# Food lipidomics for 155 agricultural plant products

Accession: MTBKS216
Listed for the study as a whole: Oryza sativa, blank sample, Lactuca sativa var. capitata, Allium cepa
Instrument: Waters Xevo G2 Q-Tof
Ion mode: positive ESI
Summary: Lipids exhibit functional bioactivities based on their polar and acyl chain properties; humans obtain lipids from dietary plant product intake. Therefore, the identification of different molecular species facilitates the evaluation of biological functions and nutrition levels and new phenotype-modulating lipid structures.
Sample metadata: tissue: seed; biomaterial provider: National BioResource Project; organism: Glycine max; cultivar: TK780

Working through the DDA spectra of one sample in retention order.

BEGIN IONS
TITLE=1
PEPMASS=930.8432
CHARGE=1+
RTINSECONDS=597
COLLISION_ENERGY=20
109.1036 44
121.1026 47
135.1198 49
149.1367 49
243.2133 50
261.2213 371 C18H29O+
262.2250 63
317.2455 106
573.4860 941 C37H65O4+
574.4926 414 C37H66O4+•
575.4970 110
601.5151 465
602.5222 212
603.5319 59 C39H71O4+
629.5142 54
629.5546 171
630.5506 71
631.5682 209 C41H75O4+
632.5701 133 C41H76O4+•
633.5747 261
634.5588 80
634.5934 57
635.5964 999 C41H79O4+
636.5963 400 C40H78NO4+
637.6014 97
657.5795 899 C43H77O4+
658.5823 494
659.5918 104
895.8022 43
913.8249 126 C59H109O6+ (loss of NH3)
914.8266 96
930.8461 728 C59H112NO6+ (precursor)
END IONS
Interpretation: The ion is C59H112NO6+.

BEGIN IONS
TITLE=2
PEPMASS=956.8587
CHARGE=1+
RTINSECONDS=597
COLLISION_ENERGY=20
263.2368 65 C18H31O+
599.5023 677 C39H67O4+
600.5043 283
601.5080 73
657.5767 53
659.5941 999 C43H79O4+
660.5983 495
661.6041 175
662.6121 45 C42H80NO4+
939.8333 153 C61H111O6+ (loss of NH3)
940.8368 106 C60H110NO6+ (loss of CH4)
956.8595 403 C61H114NO6+ (precursor)
END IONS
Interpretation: [M+NH4]+ of TG 58:4, C61H110O6 (rule-based lipid annotation).

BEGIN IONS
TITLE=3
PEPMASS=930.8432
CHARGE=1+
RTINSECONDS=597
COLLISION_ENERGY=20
109.1018 49 C8H13+
243.2022 51
261.2223 369 C18H29O+
262.2220 72
317.2356 86
397.3667 50 C25H49O3+
573.4828 999
574.4901 425
575.4945 56
601.5099 206 C38H67NO4+•
601.5314 95
602.5248 136 C39H70O4+•
629.5510 94 C41H73O4+
630.5392 52
631.5561 69
633.5817 87 C41H77O4+
635.5903 964
636.5954 381
637.6017 64
657.5775 802 C43H77O4+
658.5793 359
659.5891 73
913.8205 117 C59H109O6+ (loss of NH3)
914.8228 73 C58H108NO6+ (loss of CH4)
930.8370 648
END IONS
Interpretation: Level 4: C59H112NO6+.

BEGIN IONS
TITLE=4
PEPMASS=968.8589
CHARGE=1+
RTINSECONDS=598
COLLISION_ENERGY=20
109.1014 53 C8H13+
119.0843 42
123.1207 78
243.2137 71
261.2239 93
261.2375 85
262.2084 47
317.2591 104
597.4856 975 C39H65O4+
597.5185 199
598.4914 400
599.4995 135
671.6005 612 C44H79O4+
672.5609 74
672.6070 347 C44H80O4+•
673.6124 999 C44H81O4+
674.6025 350
674.6340 126 C48H82O+•
675.6279 131 C44H83O4+
951.8318 211 C62H111O6+ (loss of NH3)
952.5020 41
952.7984 45
952.8516 106 C62H112O6+•
953.8352 86
968.8589 931 C62H114NO6+ (precursor)
END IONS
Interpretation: triacylglycerol; TG 59:5; C62H110O6; [M+NH4]+.

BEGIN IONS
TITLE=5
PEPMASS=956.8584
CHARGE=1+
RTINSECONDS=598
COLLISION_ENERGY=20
263.2369 75 C18H31O+
599.4999 688 C39H67O4+
600.5040 309
601.5048 72
657.5784 72 C43H77O4+
659.5933 999 C43H79O4+
660.5959 475
661.6037 202 C42H79NO4+•
662.6125 53 C42H80NO4+
939.8315 144
940.8326 117 C60H110NO6+ (loss of CH4)
956.8591 373 C61H114NO6+ (precursor)
END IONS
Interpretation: The ion is C61H114NO6+.

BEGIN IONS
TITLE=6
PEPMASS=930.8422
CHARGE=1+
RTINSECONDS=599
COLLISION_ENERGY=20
109.1022 42 C8H13+
121.0978 94
243.2151 45
261.2248 238
262.2264 60
317.2480 71 C21H33O2+
565.4221 41
573.4845 999 C37H65O4+
574.4886 368
575.4893 96
601.4722 50
601.5096 129 C38H67NO4+•
602.5221 54
629.5185 45
629.5480 105 C41H73O4+
635.5933 790 C41H79O4+
636.5942 343
637.6027 73
657.5770 772
658.5845 355
659.5768 47
913.8253 57 C59H109O6+ (loss of NH3)
930.8448 440 C59H112NO6+ (precursor)
END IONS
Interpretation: The ion is C59H112NO6+. Likely class: Glycerolipids.

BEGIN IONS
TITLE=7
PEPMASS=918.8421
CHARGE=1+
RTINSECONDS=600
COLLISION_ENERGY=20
245.2324 130
263.2347 121
339.2936 56
575.5027 999 C37H67O4+
576.5004 448 C36H66NO4+
577.4957 59
589.5006 88
589.5311 77
590.5399 46
603.5128 41
603.5406 64
605.5261 47
619.5451 89
620.5251 69 C38H70NO5+
620.5624 87 C39H74NO4+
621.5802 701 C40H77O4+
622.5409 76 C38H72NO5+
622.5836 310
623.5850 94
631.5660 81 C41H75O4+
632.5766 46
645.5764 638
646.5753 416 C41H76NO4+
647.5718 147
918.8353 412
END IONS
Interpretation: The ion is C58H112NO6+. Likely class: Glycerolipids.

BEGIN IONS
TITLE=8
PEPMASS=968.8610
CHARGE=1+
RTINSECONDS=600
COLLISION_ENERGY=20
121.1082 107
147.1175 114 C11H15+
149.1352 84
151.1436 73
189.1570 92
197.0181 173
241.1952 95 C18H25+
259.2060 70 C18H27O+
262.2367 228 C14H32NO3+
263.2349 73
265.2581 70
282.7682 73
317.2414 173
411.3843 92 C26H51O3+
523.4638 77
597.4088 176
597.4777 559 C38H63NO4+•
598.4852 643 C38H64NO4+
599.4662 70 C38H63O5+
599.5238 103 C36H71O6+
632.5684 107
642.9504 173
659.6094 73
671.5887 452 C43H77NO4+•
672.5760 216
672.6177 405 C40H82NO6+
673.4648 220
673.6129 999 C44H81O4+
674.5785 81
674.6153 891
676.6068 162
827.7230 107
951.8425 125 C62H111O6+ (loss of NH3)
951.8875 88
952.8503 364 C62H112O6+•
968.8630 120 C62H114NO6+ (precursor)
END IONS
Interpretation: The ion is C62H114NO6+.
